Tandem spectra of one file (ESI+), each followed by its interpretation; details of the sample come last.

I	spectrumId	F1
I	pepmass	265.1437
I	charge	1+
79.054[7] C6H7+
81.070[16] C6H9+
93.070[7] C7H9+
105.070[7] C8H9+
107.049[51] C7H7O+
107.086[15] C8H11+
119.086[14] C9H11+
121.101[16] C9H13+
131.085[7] C10H11+
145.101[23] C11H13+
149.059[12] C9H9O2+
149.096[7] C10H13O+
159.044[7]
159.081[15] C11H11O+
159.117[18] C12H15+
163.112[8] C11H15O+
173.096[7] C12H13O+
173.133[9] C13H17+
177.055[65] C10H9O3+
177.127[8] C12H17O+
187.112[22] C13H15O+
191.107[23] C12H15O2+
205.122[79] C13H17O2+
215.107[13] C14H15O2+
233.118[51] C14H17O3+
233.154[17]
247.133[7] C15H19O3+
265.144[100] precursor
-> Ion formula C15H21O4+; adduct and structure open. RT 589 s.

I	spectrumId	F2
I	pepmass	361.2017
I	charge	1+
81.070[19] C6H9+
93.070[21] C7H9+
95.086[19] C7H11+
107.086[25] C8H11+
119.086[28] C9H11+
121.101[20] C9H13+
135.081[19] C9H11O+
157.102[26] C12H13+
159.117[22] C12H15+
171.117[28] C13H15+
183.117[18] C14H15+
209.134[20]
223.148[22] C17H19+
237.128[25]
241.122[19] C16H17O2+
241.158[32] C17H21O+
255.174[21] C18H23O+
269.154[33] C18H21O2+
283.169[42] C19H23O2+
287.164[21] C18H23O3+
297.184[21] C20H25O2+
301.180[55] C19H25O3+
311.164[47] C20H23O3+
315.196[22] C20H27O3+
329.136[19]
329.175[77] C20H25O4+
343.191[41] C21H27O4+
361.201[100] precursor
-> Ion formula C21H29O5+; adduct and structure open. RT 591 s.

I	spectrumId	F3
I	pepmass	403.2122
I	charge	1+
81.070[18] C6H9+
95.086[19] C7H11+
97.065[11] C6H9O+
107.085[17] C8H11+
109.101[11] C8H13+
119.086[17] C9H11+
121.101[19] C9H13+
123.080[17] C8H11O+
123.117[10] C9H15+
131.085[10] C10H11+
133.101[10] C10H13+
157.101[18] C12H13+
171.117[19] C13H15+
177.092[10] C11H13O2+
199.112[17] C14H15O+
215.108[10] C14H15O2+
225.128[17] C16H17O+
251.143[18] C18H19O+
283.169[20] C19H23O2+
293.154[18] C20H21O2+
311.165[24] C20H23O3+
325.180[27] C21H25O3+
343.191[24] C21H27O4+
353.176[20] C22H25O4+
371.186[38] C22H27O5+
385.199[24]
385.241[10]
403.211[100] precursor
-> Ion formula C23H31O6+; adduct and structure open. RT 595 s.

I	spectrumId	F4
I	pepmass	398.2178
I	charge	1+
113.060[11] C6H9O2+
141.055[21] C7H9O3+
143.070[13] C7H11O3+
161.096[10] C11H13O+
173.096[10] C12H13O+
175.075[15] C11H11O2+
201.128[10] C14H17O+
207.101[19] C12H15O3+
219.139[11] C14H19O2+
221.118[15] C13H17O3+
229.122[13]
243.138[13]
253.123[18] C17H17O2+
271.133[45] C17H19O3+
271.169[11] C18H23O2+
281.117[18] C18H17O3+
289.142[10]
289.179[10] C18H25O3+
299.128[30] C18H19O4+
303.159[19] C18H23O4+
303.194[11] C19H27O3+
313.143[13] C19H21O4+
331.154[24] C19H23O5+
349.164[11] C19H25O6+
349.202[13]
363.180[100] C20H27O6+
380.318[35]
381.190[13] C20H29O7+
-> Ion C20H32NO7+, likely [M+NH4]+ of C20H28O7; structure open. RT 596 s.

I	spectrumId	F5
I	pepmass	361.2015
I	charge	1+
81.070[16] C6H9+
95.086[16] C7H11+
107.086[23] C8H11+
119.085[17] C9H11+
121.101[21] C9H13+
133.101[18] C10H13+
137.096[16] C9H13O+
145.102[18] C11H13+
159.117[20] C12H15+
171.117[23] C13H15+
187.112[21] C13H15O+
201.128[16] C14H17O+
213.127[20] C15H17O+
227.107[21] C15H15O2+
237.164[17] C18H21+
241.159[21] C17H21O+
269.118[16]
269.153[30] C18H21O2+
283.170[35] C19H23O2+
299.314[21]
301.142[16]
301.180[37] C19H25O3+
311.162[29]
315.196[22] C20H27O3+
329.174[47] C20H25O4+
343.189[32] C21H27O4+
343.228[17]
361.200[100] precursor
-> Ion formula C21H29O5+; adduct and structure open. RT 597 s.

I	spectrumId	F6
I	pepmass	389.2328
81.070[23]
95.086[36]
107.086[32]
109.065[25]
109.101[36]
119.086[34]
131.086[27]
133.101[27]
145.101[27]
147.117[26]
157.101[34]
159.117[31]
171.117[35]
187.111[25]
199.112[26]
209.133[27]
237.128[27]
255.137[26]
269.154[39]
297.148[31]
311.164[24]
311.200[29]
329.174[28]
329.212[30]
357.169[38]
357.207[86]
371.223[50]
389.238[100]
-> No confident match or formula. RT 598 s.

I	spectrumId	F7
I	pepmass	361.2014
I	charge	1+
93.070[16] C7H9+
105.070[21] C8H9+
107.086[20] C8H11+
121.101[21] C9H13+
133.101[21] C10H13+
145.101[18] C11H13+
157.101[22] C12H13+
159.117[24] C12H15+
171.117[27] C13H15+
183.117[17] C14H15+
185.132[17] C14H17+
187.111[18] C13H15O+
197.132[17] C15H17+
199.112[21] C14H15O+
213.127[17] C15H17O+
223.149[22] C17H19+
227.143[20] C16H19O+
241.159[20] C17H21O+
255.174[24] C18H23O+
269.153[28] C18H21O2+
283.169[49] C19H23O2+
287.164[17] C18H23O3+
301.180[34] C19H25O3+
311.163[20] C20H23O3+
315.194[18] C20H27O3+
329.174[56] C20H25O4+
343.186[30]
361.200[100] precursor
-> Ion formula C21H29O5+; adduct and structure open. RT 604 s.

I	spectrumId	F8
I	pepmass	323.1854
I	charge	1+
105.070[4] C8H9+
107.086[3]
119.049[4]
119.086[7] C9H11+
121.100[3]
133.065[6] C9H9O+
147.080[6] C10H11O+
151.075[11] C9H11O2+
161.060[17] C10H9O2+
165.091[5] C10H13O2+
171.116[2]
175.076[6] C11H11O2+
175.111[3]
176.079[3]
179.107[7] C11H15O2+
189.090[3]
189.127[3]
193.086[39] C11H13O3+
193.122[2]
207.100[3]
231.138[4] C15H19O2+
245.153[4]
249.148[100] C15H21O3+
263.166[5]
291.136[3]
291.159[7] C17H23O4+
305.175[7] C18H25O4+
323.186[21] precursor
-> Ion formula C18H27O5+; adduct and structure open. RT 607 s.

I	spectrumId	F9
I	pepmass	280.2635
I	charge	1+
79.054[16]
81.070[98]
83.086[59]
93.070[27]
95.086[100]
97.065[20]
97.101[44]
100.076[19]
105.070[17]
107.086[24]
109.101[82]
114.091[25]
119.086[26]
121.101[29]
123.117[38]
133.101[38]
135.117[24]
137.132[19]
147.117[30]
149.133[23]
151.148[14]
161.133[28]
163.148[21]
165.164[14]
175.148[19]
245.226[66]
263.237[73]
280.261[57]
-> Unassigned. RT 608 s.

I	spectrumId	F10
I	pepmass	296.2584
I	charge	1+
79.054[13] C6H7+
81.070[53] C6H9+
83.086[20] C6H11+
85.101[15] C6H13+
93.070[18] C7H9+
95.086[57] C7H11+
97.065[11] C6H9O+
97.101[13] C7H13+
107.085[21] C8H11+
109.101[36] C8H13+
113.096[20] C7H13O+
121.101[28] C9H13+
123.117[21] C9H15+
125.096[12] C8H13O+
133.101[13] C10H13+
135.117[25] C10H15+
137.133[11] C10H17+
141.128[13] C9H17O+
149.133[12] C11H17+
153.127[30] C10H17O+
183.139[10] C11H19O2+
236.201[11] C15H26NO+
243.210[17] C18H27+
251.237[6] C17H31O+
254.284[6]
261.221[29] C18H29O+
279.232[100] C18H31O2+
296.259[19] precursor
-> Ion formula C18H34NO2+; adduct and structure open. RT 611 s.

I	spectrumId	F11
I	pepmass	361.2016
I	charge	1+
81.070[24] C6H9+
93.070[12] C7H9+
95.085[26] C7H11+
107.086[28] C8H11+
109.101[23] C8H13+
119.085[26] C9H11+
121.101[25] C9H13+
133.101[13] C10H13+
135.081[20] C9H11O+
145.101[22] C11H13+
147.117[20] C11H15+
159.116[21] C12H15+
173.132[20] C13H17+
185.132[13] C14H17+
201.127[39] C14H17O+
241.159[12] C17H21O+
269.153[37] C18H21O2+
283.169[32] C19H23O2+
287.164[19] C18H23O3+
301.179[30] C19H25O3+
311.162[22]
311.198[13]
325.217[12]
329.174[44] C20H25O4+
329.211[21]
343.190[12] C21H27O4+
343.226[36]
361.199[100] precursor
-> Ion formula C21H29O5+; adduct and structure open. RT 613 s.

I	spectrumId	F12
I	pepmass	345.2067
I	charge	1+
81.070[21] C6H9+
93.070[20] C7H9+
95.085[25] C7H11+
105.070[16] C8H9+
119.085[16] C9H11+
121.101[23] C9H13+
135.117[15] C10H15+
145.101[15] C11H13+
147.117[16] C11H15+
157.101[16] C12H13+
165.091[21] C10H13O2+
166.095[17]
171.117[15] C13H15+
211.112[17] C15H15O+
225.164[18] C17H21+
253.122[16]
253.158[15] C18H21O+
267.174[32] C19H23O+
271.170[15] C18H23O2+
277.216[15]
285.148[16] C18H21O3+
285.184[35] C19H25O2+
295.168[18]
299.199[19]
313.179[37] C20H25O3+
327.195[45] C21H27O3+
328.082[22]
345.205[100] precursor
-> Ion formula C21H29O4+; adduct and structure open. RT 613 s.

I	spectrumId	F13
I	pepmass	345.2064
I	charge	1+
81.070[16] C6H9+
83.086[14] C6H11+
93.070[14] C7H9+
95.086[17] C7H11+
105.070[9] C8H9+
107.086[15] C8H11+
119.086[9] C9H11+
121.101[17] C9H13+
125.096[11] C8H13O+
133.101[11] C10H13+
135.117[13] C10H15+
143.086[10] C11H11+
145.101[11] C11H13+
171.117[14] C13H15+
175.075[10] C11H11O2+
209.133[10] C16H17+
213.127[17] C15H17O+
241.122[44] C16H17O2+
253.158[12] C18H21O+
263.201[17] C17H27O2+
267.175[16] C19H23O+
281.152[11]
282.279[35]
285.184[16] C19H25O2+
295.168[15] C20H23O2+
313.179[87] C20H25O3+
327.196[13] C21H27O3+
345.206[100] precursor
-> Ion formula C21H29O4+; adduct and structure open. RT 621 s.

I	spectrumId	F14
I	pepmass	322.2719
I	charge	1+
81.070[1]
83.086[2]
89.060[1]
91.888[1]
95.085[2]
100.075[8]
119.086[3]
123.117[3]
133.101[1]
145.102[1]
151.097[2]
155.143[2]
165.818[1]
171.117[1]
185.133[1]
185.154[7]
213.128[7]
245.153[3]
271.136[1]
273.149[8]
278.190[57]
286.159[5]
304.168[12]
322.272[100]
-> Unassigned. RT 624 s.

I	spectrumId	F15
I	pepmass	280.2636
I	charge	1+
79.054[13] C6H7+
81.070[78] C6H9+
83.086[51] C6H11+
93.070[27] C7H9+
95.086[100] C7H11+
97.065[14] C6H9O+
97.101[37] C7H13+
100.076[16] C5H10NO+
105.070[18] C8H9+
107.085[24] C8H11+
109.101[62] C8H13+
114.091[17] C6H12NO+
119.085[24] C9H11+
121.101[27] C9H13+
123.117[32] C9H15+
133.101[36] C10H13+
135.117[22] C10H15+
137.133[14] C10H17+
147.117[26] C11H15+
149.132[20] C11H17+
161.133[23]
163.148[18] C12H19+
165.164[20] C12H21+
175.148[19]
179.179[14] C13H23+
245.226[77] C18H29+
263.237[73] C18H31O+
280.263[56] precursor
-> Ion formula C18H34NO+; adduct and structure open. Likely class: Fatty Acyls. RT 624 s.

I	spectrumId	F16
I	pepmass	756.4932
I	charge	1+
81.070[8] C6H9+
83.086[3]
85.101[8] C6H13+
95.086[15] C7H11+
97.101[5] C7H13+
109.028[2]
109.101[9] C8H13+
111.044[1]
111.117[3]
123.117[4] C9H15+
137.132[3]
191.001[3]
211.206[12] C14H27O+
229.216[5] C14H29O2+
285.242[100] C17H33O3+
437.219[2]
495.441[37] C31H59O4+
511.258[10] C23H43O10S+
-> Level 3: SQDG 14:0_14:0 | C37H70O12S | [M+NH4]+. Branching and the place of the chain on the backbone are not determined. RT 627 s.

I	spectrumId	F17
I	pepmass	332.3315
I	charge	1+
79.055[1]
81.070[2]
91.054[42] C7H7+
93.070[1]
95.086[2] C7H11+
97.101[1]
107.086[1]
109.102[1]
119.086[1]
121.101[1]
135.117[1]
137.132[1]
149.133[1]
157.086[1]
233.227[1]
240.269[25] C16H34N+
243.211[1]
261.220[1]
279.232[1]
296.258[1]
332.331[100] precursor
-> Benzyl-dimethyl-tetradecylammonium, CCCCCCCCCCCCCC[N+](C)(C)Cc1ccccc1 or a close isomer (C23H42N, [M]+). Likely class: Benzene and substituted derivatives. RT 633 s.
Possible structures for C23H42N [M]+ (probability): Benzyl-dimethyl-tetradecylammonium, CCCCCCCCCCCCCC[N+](C)(C)Cc1ccccc1 96% | something else 4%

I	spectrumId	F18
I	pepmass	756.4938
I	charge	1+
81.070[6] C6H9+
83.086[3]
85.101[6] C6H13+
95.086[14] C7H11+
97.101[4] C7H13+
109.028[2]
109.101[8] C8H13+
111.117[3]
123.117[4] C9H15+
127.039[1]
137.133[2]
191.000[3]
211.206[11] C14H27O+
229.217[4] C14H29O2+
236.150[2]
285.242[100] C17H33O3+
437.219[3]
495.441[38] C31H59O4+
511.257[9] C23H43O10S+
-> Lipid: SQDG 14:0_14:0 (C37H70O12S, [M+NH4]+). The spectrum gives chain length, not branching or attachment site. RT 633 s.

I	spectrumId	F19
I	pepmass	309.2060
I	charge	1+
79.055[22] C6H7+
81.070[28] C6H9+
83.086[20] C6H11+
93.070[25] C7H9+
95.086[44] C7H11+
105.070[18] C8H9+
107.085[45] C8H11+
109.101[29] C8H13+
115.039[69] C5H7O3+
121.101[27] C9H13+
133.101[49] C10H13+
135.117[18] C10H15+
137.060[55] C8H9O2+
147.117[35] C11H15+
151.112[19] C10H15O+
161.096[19] C11H13O+
165.055[38] C9H9O3+
175.112[20] C12H15O+
179.107[100] C11H15O2+
193.122[95] C12H17O2+
221.117[54] C13H17O3+
225.149[19] C13H21O3+
249.185[41] C16H25O2+
253.145[31] C14H21O4+
277.180[51] C17H25O3+
277.216[39]
281.212[49] C17H29O3+
291.196[24] C18H27O3+
-> Ion formula C18H29O4+; adduct and structure open. RT 635 s.

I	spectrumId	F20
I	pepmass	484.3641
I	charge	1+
81.070[9] C6H9+
95.086[10] C7H11+
96.081[6] C6H10N+
109.101[12] C8H13+
111.080[13] C7H11O+
114.091[7] C6H12NO+
124.076[6] C7H10NO+
125.060[36] C7H9O2+
127.112[8] C8H15O+
128.143[79] C8H18N+
135.117[7] C10H15+
142.086[100] C7H12NO2+
143.070[21] C7H11O3+
153.128[8] C10H17O+
154.123[25] C9H16NO+
157.086[5] C8H13O3+
169.122[11] C10H17O2+
174.113[39] C8H16NO3+
175.097[9] C8H15O4+
186.149[59] C10H20NO2+
252.196[12] C15H26NO2+
261.221[7] C18H29O+
279.232[46] C18H31O2+
284.222[18] C16H30NO3+
310.201[7] C17H28NO4+
311.258[18] C19H35O3+
342.228[9] C18H32NO5+
484.364[11] precursor
-> Ion formula C27H50NO6+; adduct and structure open. RT 636 s.

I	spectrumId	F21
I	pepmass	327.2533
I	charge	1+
79.053[4]
81.069[8]
83.085[3]
85.100[5]
91.053[3]
93.069[5]
95.048[6]
95.084[8]
97.101[2]
99.079[3]
105.069[2]
107.084[6]
109.064[3]
109.101[7] C8H13+
113.096[5] C7H13O+
119.085[4]
121.101[4] C9H13+
133.101[5] C10H13+
135.117[4]
147.117[4] C11H15+
151.112[7] C10H15O+
165.128[12] C11H17O+
179.143[3]
277.216[64] C18H29O2+
295.227[100] C18H31O3+
309.242[6] C19H33O3+
310.310[3]
327.251[19] precursor
-> Ion C19H35O4+, likely [M+H]+ of C19H34O4; structure open. Likely class: Fatty Acyls. RT 637 s.
Possible structures for C19H34O4 [M+H]+ (probability): methyl 9,12-dioxooctadecanoate, CCCCCCC(=O)CCC(=O)CCCCCCCC(=O)OC 22% | methyl 8,11-dioxooctadecanoate, CCCCCCCC(=O)CCC(=O)CCCCCCC(=O)OC 3% | something else 75%

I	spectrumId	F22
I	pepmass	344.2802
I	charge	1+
79.054[1]
81.070[3]
83.086[1]
85.101[5] C6H13+
91.054[1]
93.070[2]
95.049[2]
95.086[2]
97.101[1]
105.070[1]
107.086[2]
109.101[3]
113.096[5] C7H13O+
121.101[1]
133.101[2]
147.117[2]
149.096[1]
151.112[2]
165.128[11] C11H17O+
179.143[1]
207.138[1]
259.206[2]
277.216[40] C18H29O2+
295.227[100] C18H31O3+
309.242[12] C19H33O3+
-> Ion formula C19H38NO4+; adduct and structure open. Likely class: Fatty Acyls. RT 638 s.

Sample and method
Source given for the study: environmental samples
Acquired on: Q Exactive
Method: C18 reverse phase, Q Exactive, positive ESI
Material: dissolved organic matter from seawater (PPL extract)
Extract: solid phase extraction (PPL), methanol
Dataset: Lab ETNP 2017 and 2018
Tags: DOM, marine metabolomes
